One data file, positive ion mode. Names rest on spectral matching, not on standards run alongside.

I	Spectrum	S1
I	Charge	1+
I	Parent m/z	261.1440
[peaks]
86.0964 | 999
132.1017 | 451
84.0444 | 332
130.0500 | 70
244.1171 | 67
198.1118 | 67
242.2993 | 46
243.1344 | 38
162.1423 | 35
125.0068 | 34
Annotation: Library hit: gamma-Glutamylleucine; C11H20N2O5; [M+H]+; C(C(C)C)C(N=C(O)CCC(N)C(=O)O)C(=O)O. Stereochemistry is not determined. Elutes at 0.9 min.
Peak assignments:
- 84.0444 = C4H6NO+
- 86.0964 = C5H12N+
- 130.0500 = C5H8NO3+
- 132.1017 = C6H14NO2+
- 198.1118 = C10H16NO3+ (loss of CH5NO2)
- 243.1344 = C11H19N2O4+ (loss of H2O)
- 244.1171 = C11H18NO5+ (loss of NH3)

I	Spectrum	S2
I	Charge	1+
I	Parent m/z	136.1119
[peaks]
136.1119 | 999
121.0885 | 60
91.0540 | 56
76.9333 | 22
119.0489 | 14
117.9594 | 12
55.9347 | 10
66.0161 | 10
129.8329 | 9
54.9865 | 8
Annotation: Ion formula C9H14N+; adduct and structure open. Elutes at 0.9 min.
Peak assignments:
- 91.0540 = C7H7+ (loss of C2H7N)
- 121.0885 = C8H11N+•
- 136.1119 = C9H14N+ (precursor)

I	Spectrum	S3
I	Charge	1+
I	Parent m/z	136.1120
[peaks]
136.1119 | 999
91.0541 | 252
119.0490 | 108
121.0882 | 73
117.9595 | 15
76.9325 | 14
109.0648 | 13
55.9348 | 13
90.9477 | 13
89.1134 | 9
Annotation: Ion formula C9H14N+; adduct and structure open. Elutes at 1.1 min.
Peak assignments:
- 91.0541 = C7H7+ (loss of C2H7N)
- 121.0882 = C8H11N+•
- 136.1119 = C9H14N+ (precursor)

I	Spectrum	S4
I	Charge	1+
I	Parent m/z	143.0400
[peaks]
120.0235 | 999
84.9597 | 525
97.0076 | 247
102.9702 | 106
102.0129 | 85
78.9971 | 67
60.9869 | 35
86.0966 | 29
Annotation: Unknown. Elutes at 2.0 min.

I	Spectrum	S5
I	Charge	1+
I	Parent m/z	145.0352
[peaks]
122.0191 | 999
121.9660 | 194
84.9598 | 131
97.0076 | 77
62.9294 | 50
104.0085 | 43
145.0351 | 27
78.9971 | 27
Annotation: Unassigned. Elutes at 2.2 min.

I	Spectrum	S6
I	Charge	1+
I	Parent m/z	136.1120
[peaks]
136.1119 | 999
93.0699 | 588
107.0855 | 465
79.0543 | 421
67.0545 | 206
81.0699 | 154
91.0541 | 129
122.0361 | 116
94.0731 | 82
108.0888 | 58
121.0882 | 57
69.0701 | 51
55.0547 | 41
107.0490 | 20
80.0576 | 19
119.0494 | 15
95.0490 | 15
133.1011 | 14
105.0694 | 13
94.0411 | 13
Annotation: Ion formula C9H14N+; adduct and structure open. Elutes at 2.7 min.
Peak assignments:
- 55.0547 = C4H7+ (loss of C5H7N)
- 67.0545 = C5H7+ (loss of C4H7N)
- 69.0701 = C5H9+ (loss of C4H5N)
- 79.0543 = C6H7+ (loss of C3H7N)
- 81.0699 = C6H9+ (loss of C3H5N)
- 91.0541 = C7H7+ (loss of C2H7N)
- 93.0699 = C7H9+ (loss of C2H5N)
- 107.0855 = C8H11+ (loss of CH3N)
- 136.1119 = C9H14N+ (precursor)

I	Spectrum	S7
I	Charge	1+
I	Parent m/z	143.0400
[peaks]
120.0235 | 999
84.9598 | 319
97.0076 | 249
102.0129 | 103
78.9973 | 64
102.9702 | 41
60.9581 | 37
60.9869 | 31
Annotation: No annotation. Elutes at 3.2 min.

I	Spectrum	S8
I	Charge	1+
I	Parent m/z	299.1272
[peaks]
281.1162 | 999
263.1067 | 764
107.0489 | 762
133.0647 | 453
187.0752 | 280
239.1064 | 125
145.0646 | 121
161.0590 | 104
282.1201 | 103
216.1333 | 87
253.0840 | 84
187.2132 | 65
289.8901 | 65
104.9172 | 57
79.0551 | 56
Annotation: Neutral formula C18H18O4 ([M+H]+); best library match Enterolactone, SMILES O=C1OCC(Cc2cccc(O)c2)C1Cc1cccc(O)c1. Elutes at 3.3 min.
Peak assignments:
- 107.0489 = C7H7O+ (piece *Cc1cccc(O)c1)
- 133.0647 = C9H9O+
- 145.0646 = C10H9O+
- 161.0590 = C10H9O2+
- 187.0752 = C12H11O2+
- 239.1064 = C16H15O2+ (loss of C2H4O2)
- 263.1067 = C18H15O2+ (loss of 2 H2O)
- 281.1162 = C18H17O3+ (loss of H2O)

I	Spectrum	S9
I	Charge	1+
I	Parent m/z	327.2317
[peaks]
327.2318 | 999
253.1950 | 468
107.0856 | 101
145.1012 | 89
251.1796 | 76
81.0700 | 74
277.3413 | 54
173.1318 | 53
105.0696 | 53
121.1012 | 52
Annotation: Ion formula C22H31O2+; adduct and structure open. Likely class: Steroids and steroid derivatives. Elutes at 3.3 min.
Peak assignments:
- 81.0700 = C6H9+
- 105.0696 = C8H9+
- 107.0856 = C8H11+
- 121.1012 = C9H13+
- 145.1012 = C11H13+
- 173.1318 = C13H17+
- 251.1796 = C19H23+ (loss of C3H8O2)
- 253.1950 = C19H25+ (loss of C3H6O2)
- 327.2318 = C22H31O2+ (precursor)

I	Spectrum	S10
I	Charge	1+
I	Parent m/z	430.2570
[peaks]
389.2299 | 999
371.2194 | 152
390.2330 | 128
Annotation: Not annotated. Elutes at 3.3 min.

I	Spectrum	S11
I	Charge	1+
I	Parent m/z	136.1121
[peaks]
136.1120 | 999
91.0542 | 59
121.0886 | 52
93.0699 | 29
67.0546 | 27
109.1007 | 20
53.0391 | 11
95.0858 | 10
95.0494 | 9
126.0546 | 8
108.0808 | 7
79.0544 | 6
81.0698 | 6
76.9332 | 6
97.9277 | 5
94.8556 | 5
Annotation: Ion formula C9H14N+; adduct and structure open. Elutes at 3.4 min.
Peak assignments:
- 53.0391 = C4H5+ (loss of C5H9N)
- 67.0546 = C5H7+ (loss of C4H7N)
- 79.0544 = C6H7+ (loss of C3H7N)
- 81.0698 = C6H9+ (loss of C3H5N)
- 91.0542 = C7H7+ (loss of C2H7N)
- 93.0699 = C7H9+ (loss of C2H5N)
- 95.0858 = C7H11+ (loss of C2H3N)
- 108.0808 = C7H10N+ (loss of C2H4)
- 109.1007 = C8H13+ (loss of HCN)
- 121.0886 = C8H11N+•
- 136.1120 = C9H14N+ (precursor)

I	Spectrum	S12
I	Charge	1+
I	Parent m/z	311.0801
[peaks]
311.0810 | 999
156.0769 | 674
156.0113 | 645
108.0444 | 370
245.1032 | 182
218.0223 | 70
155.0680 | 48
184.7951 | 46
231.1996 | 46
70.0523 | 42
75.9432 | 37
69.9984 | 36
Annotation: Level 2: Sulfadimethoxine | C12H14N4O4S | [M+H]+ | COc1cc(NS(=O)(=O)c2ccc(N)cc2)nc(OC)n1. Elutes at 3.8 min.
Peak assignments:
- 108.0444 = C6H6NO+
- 156.0113 = C6H6NO2S+ (piece *S(=O)(=O)c1ccc(N)cc1)
- 156.0769 = C6H10N3O2+ (piece *Nc1cc(OC)nc(OC)n1)
- 218.0223 = C6H8N3O4S+ (piece *S(=O)(=O)Nc1cc(OC)nc(OC)n1)
- 245.1032 = C12H13N4O2+ (loss of H2O2S)
- 311.0810 = C12H15N4O4S+ (precursor)

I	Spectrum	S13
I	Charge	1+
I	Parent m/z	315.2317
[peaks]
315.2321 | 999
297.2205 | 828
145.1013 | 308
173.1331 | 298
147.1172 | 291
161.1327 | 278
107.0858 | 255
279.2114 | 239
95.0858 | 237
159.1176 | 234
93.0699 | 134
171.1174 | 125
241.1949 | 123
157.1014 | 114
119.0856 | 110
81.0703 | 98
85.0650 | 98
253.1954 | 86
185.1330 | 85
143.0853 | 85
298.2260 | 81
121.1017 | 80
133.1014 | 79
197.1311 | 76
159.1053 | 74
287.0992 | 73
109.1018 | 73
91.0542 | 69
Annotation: Ion formula C21H31O2+; adduct and structure open. Elutes at 4.0 min.
Peak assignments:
- 81.0703 = C6H9+
- 85.0650 = C5H9O+
- 91.0542 = C7H7+
- 93.0699 = C7H9+
- 95.0858 = C7H11+
- 107.0858 = C8H11+
- 109.1018 = C8H13+
- 119.0856 = C9H11+
- 121.1017 = C9H13+
- 133.1014 = C10H13+
- 143.0853 = C11H11+
- 145.1013 = C11H13+
- 147.1172 = C11H15+
- 157.1014 = C12H13+
- 159.1176 = C12H15+
- 161.1327 = C12H17+
- 171.1174 = C13H15+
- 173.1331 = C13H17+
- 185.1330 = C14H17+
- 241.1949 = C18H25+ (loss of C3H6O2)
- 253.1954 = C19H25+ (loss of C2H6O2)
- 279.2114 = C21H27+ (loss of 2 H2O)
- 297.2205 = C21H29O+ (loss of H2O)
- 315.2321 = C21H31O2+ (precursor)
Ranked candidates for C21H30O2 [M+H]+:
- CC(=O)C1CCC2=C3CC=C4CC(O)CCC4(C)C3CCC21C (0.24)
- not listed (0.76)

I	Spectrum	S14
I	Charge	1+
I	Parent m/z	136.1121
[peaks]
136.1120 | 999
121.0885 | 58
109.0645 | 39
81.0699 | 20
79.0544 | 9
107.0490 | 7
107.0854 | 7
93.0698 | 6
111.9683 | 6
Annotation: Ion formula C9H14N+; adduct and structure open. Elutes at 4.1 min.
Peak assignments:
- 79.0544 = C6H7+ (loss of C3H7N)
- 81.0699 = C6H9+ (loss of C3H5N)
- 93.0698 = C7H9+ (loss of C2H5N)
- 107.0854 = C8H11+ (loss of CH3N)
- 121.0885 = C8H11N+•
- 136.1120 = C9H14N+ (precursor)

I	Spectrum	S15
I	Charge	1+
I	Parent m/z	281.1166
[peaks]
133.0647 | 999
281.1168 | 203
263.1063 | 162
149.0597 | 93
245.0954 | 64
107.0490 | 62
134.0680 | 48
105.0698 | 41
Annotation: Ion formula C18H17O3+; adduct and structure open. Elutes at 4.3 min.
Peak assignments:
- 105.0698 = C8H9+
- 107.0490 = C7H7O+
- 133.0647 = C9H9O+
- 149.0597 = C9H9O2+
- 245.0954 = C18H13O+ (loss of 2 H2O)
- 263.1063 = C18H15O2+ (loss of H2O)
- 281.1168 = C18H17O3+ (precursor)
Ranked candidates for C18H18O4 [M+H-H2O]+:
- Enterolactone, O=C1OCC(Cc2cccc(O)c2)C1Cc1cccc(O)c1 (0.30)
- not listed (0.70)

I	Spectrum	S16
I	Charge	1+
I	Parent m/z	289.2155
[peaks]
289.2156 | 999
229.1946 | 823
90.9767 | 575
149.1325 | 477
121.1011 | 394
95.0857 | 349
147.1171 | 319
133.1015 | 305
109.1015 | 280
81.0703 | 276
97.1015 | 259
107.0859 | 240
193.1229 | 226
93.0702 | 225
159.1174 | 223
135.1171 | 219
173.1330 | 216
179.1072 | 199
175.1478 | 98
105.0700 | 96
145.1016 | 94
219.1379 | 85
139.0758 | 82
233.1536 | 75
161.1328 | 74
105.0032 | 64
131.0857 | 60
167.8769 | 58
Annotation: Ion formula C19H29O2+; adduct and structure open. Elutes at 4.3 min.
Peak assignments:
- 81.0703 = C6H9+
- 93.0702 = C7H9+
- 95.0857 = C7H11+
- 97.1015 = C7H13+
- 105.0700 = C8H9+
- 107.0859 = C8H11+
- 109.1015 = C8H13+
- 121.1011 = C9H13+
- 131.0857 = C10H11+
- 133.1015 = C10H13+
- 135.1171 = C10H15+
- 139.0758 = C8H11O2+
- 145.1016 = C11H13+
- 147.1171 = C11H15+
- 149.1325 = C11H17+
- 159.1174 = C12H15+
- 161.1328 = C12H17+
- 173.1330 = C13H17+
- 175.1478 = C13H19+
- 179.1072 = C11H15O2+
- 193.1229 = C12H17O2+ (loss of C7H12)
- 219.1379 = C14H19O2+ (loss of C5H10)
- 229.1946 = C17H25+ (loss of C2H4O2)
- 233.1536 = C15H21O2+ (loss of C4H8)
- 289.2156 = C19H29O2+ (precursor)
Ranked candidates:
- Oxandrolone, CC12COC(=O)CC1CCC1C2CCC2(C)C1CCC2(C)O as [M+H-H2O]+ (0.14)
- CC1(C)CCC2=C1CCC1C2CCC2CC(=O)OCC21C as [M+H]+ (0.09)
- not listed (0.77)

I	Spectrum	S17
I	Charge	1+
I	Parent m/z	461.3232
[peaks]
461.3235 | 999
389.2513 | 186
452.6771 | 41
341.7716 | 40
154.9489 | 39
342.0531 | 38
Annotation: Unknown. Elutes at 4.3 min.

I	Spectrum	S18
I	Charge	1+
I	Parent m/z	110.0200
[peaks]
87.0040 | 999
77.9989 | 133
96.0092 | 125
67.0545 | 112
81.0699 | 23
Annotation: No annotation. Elutes at 4.7 min.

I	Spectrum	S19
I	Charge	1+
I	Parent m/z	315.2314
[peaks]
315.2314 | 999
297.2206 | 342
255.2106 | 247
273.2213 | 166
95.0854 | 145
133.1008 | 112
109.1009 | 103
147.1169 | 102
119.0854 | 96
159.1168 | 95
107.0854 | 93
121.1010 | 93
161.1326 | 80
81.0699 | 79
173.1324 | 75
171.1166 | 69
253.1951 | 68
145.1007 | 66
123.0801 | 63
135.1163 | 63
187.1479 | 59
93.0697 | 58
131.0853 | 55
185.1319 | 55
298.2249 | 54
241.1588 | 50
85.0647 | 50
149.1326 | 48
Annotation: Ion formula C21H31O2+; adduct and structure open. Elutes at 4.8 min.
Peak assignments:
- 81.0699 = C6H9+
- 85.0647 = C5H9O+
- 93.0697 = C7H9+
- 95.0854 = C7H11+
- 107.0854 = C8H11+
- 109.1009 = C8H13+
- 119.0854 = C9H11+
- 121.1010 = C9H13+
- 123.0801 = C8H11O+
- 131.0853 = C10H11+
- 133.1008 = C10H13+
- 135.1163 = C10H15+
- 145.1007 = C11H13+
- 147.1169 = C11H15+
- 149.1326 = C11H17+
- 159.1168 = C12H15+
- 161.1326 = C12H17+
- 171.1166 = C13H15+
- 173.1324 = C13H17+
- 185.1319 = C14H17+
- 187.1479 = C14H19+
- 241.1588 = C17H21O+ (loss of C4H10O)
- 253.1951 = C19H25+ (loss of C2H6O2)
- 255.2106 = C19H27+ (loss of C2H4O2)
- 273.2213 = C19H29O+ (loss of C2H2O)
- 297.2206 = C21H29O+ (loss of H2O)
- 315.2314 = C21H31O2+ (precursor)

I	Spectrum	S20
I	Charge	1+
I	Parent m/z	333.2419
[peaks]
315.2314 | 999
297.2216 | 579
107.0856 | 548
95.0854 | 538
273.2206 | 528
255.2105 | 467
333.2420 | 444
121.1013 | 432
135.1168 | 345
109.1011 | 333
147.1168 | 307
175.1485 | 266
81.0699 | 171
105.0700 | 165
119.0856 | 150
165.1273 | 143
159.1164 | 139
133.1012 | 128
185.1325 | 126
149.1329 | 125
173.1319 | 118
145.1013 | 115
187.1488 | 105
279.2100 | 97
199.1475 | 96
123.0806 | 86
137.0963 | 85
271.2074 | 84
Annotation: C21H33O3+; most likely C21H32O3 as [M+H]+. No structure assigned. Elutes at 4.8 min.
Peak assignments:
- 81.0699 = C6H9+
- 95.0854 = C7H11+
- 105.0700 = C8H9+
- 107.0856 = C8H11+
- 109.1011 = C8H13+
- 119.0856 = C9H11+
- 121.1013 = C9H13+
- 123.0806 = C8H11O+
- 133.1012 = C10H13+
- 135.1168 = C10H15+
- 137.0963 = C9H13O+
- 145.1013 = C11H13+
- 147.1168 = C11H15+
- 149.1329 = C11H17+
- 159.1164 = C12H15+
- 165.1273 = C11H17O+
- 173.1319 = C13H17+
- 175.1485 = C13H19+
- 185.1325 = C14H17+
- 187.1488 = C14H19+
- 199.1475 = C15H19+
- 255.2105 = C19H27+ (loss of C2H6O3)
- 273.2206 = C19H29O+ (loss of C2H4O2)
- 279.2100 = C21H27+ (loss of 3 H2O)
- 297.2216 = C21H29O+ (loss of 2 H2O)
- 315.2314 = C21H31O2+ (loss of H2O)
- 333.2420 = C21H33O3+ (precursor)
Ranked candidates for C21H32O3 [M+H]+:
- Alfaxalone, CC(=O)C1CCC2C3CCC4CC(O)CCC4(C)C3C(=O)CC12C (0.24)
- CC(=O)C1CCC2C3CCC4CCC(O)CC4(C)C3C(=O)CC12C (0.06)
- CC(=O)C1CCC2C3CCC4CCCC(O)C4(C)C3C(=O)CC12C (0.05)
- CC(=O)C1CCC2C3CCC4CC(O)C(=O)CC4(C)C3CCC12C (0.05)
- CC(=O)C1CCC2(C)C(CCC3C4CCC(=O)OC4(C)CCC32)C1 (in silico) (0.03)
- not listed (0.57)

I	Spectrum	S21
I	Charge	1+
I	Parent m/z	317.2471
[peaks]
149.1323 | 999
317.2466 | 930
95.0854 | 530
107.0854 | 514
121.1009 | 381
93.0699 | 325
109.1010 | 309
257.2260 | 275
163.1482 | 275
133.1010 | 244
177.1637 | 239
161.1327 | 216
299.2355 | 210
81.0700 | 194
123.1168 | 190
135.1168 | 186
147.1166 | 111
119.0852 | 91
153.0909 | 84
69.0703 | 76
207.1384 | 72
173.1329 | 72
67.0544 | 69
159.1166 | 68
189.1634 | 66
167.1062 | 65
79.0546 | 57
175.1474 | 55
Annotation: Ion formula C21H33O2+; adduct and structure open. Elutes at 4.8 min.
Peak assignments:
- 67.0544 = C5H7+
- 69.0703 = C5H9+
- 79.0546 = C6H7+
- 81.0700 = C6H9+
- 93.0699 = C7H9+
- 95.0854 = C7H11+
- 107.0854 = C8H11+
- 109.1010 = C8H13+
- 119.0852 = C9H11+
- 121.1009 = C9H13+
- 123.1168 = C9H15+
- 133.1010 = C10H13+
- 135.1168 = C10H15+
- 147.1166 = C11H15+
- 149.1323 = C11H17+
- 153.0909 = C9H13O2+
- 159.1166 = C12H15+
- 161.1327 = C12H17+
- 163.1482 = C12H19+
- 167.1062 = C10H15O2+
- 173.1329 = C13H17+
- 175.1474 = C13H19+
- 177.1637 = C13H21+
- 189.1634 = C14H21+
- 207.1384 = C13H19O2+
- 257.2260 = C19H29+ (loss of C2H4O2)
- 317.2466 = C21H33O2+ (precursor)

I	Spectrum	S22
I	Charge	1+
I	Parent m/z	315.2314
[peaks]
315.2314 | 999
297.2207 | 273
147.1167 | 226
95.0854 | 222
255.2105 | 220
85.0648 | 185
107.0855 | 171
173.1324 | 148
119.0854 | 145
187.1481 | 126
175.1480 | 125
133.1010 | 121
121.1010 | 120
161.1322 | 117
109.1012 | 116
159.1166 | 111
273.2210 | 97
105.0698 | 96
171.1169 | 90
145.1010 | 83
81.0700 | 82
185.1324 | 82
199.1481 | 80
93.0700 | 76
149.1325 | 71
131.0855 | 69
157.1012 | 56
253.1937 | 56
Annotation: Ion formula C21H31O2+; adduct and structure open. Elutes at 5.0 min.
Peak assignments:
- 81.0700 = C6H9+
- 85.0648 = C5H9O+
- 93.0700 = C7H9+
- 95.0854 = C7H11+
- 105.0698 = C8H9+
- 107.0855 = C8H11+
- 109.1012 = C8H13+
- 119.0854 = C9H11+
- 121.1010 = C9H13+
- 131.0855 = C10H11+
- 133.1010 = C10H13+
- 145.1010 = C11H13+
- 147.1167 = C11H15+
- 149.1325 = C11H17+
- 157.1012 = C12H13+
- 159.1166 = C12H15+
- 161.1322 = C12H17+
- 171.1169 = C13H15+
- 173.1324 = C13H17+
- 175.1480 = C13H19+
- 185.1324 = C14H17+
- 187.1481 = C14H19+
- 199.1481 = C15H19+
- 255.2105 = C19H27+ (loss of C2H4O2)
- 273.2210 = C19H29O+ (loss of C2H2O)
- 297.2207 = C21H29O+ (loss of H2O)
- 315.2314 = C21H31O2+ (precursor)

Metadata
Organism: Rattus
MS platform: Q Exactive
Preparation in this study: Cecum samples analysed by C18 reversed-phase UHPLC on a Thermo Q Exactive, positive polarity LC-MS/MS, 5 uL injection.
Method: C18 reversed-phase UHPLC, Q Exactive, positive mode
Material: cecum
Project: SEED - Rat Cecum
Accession: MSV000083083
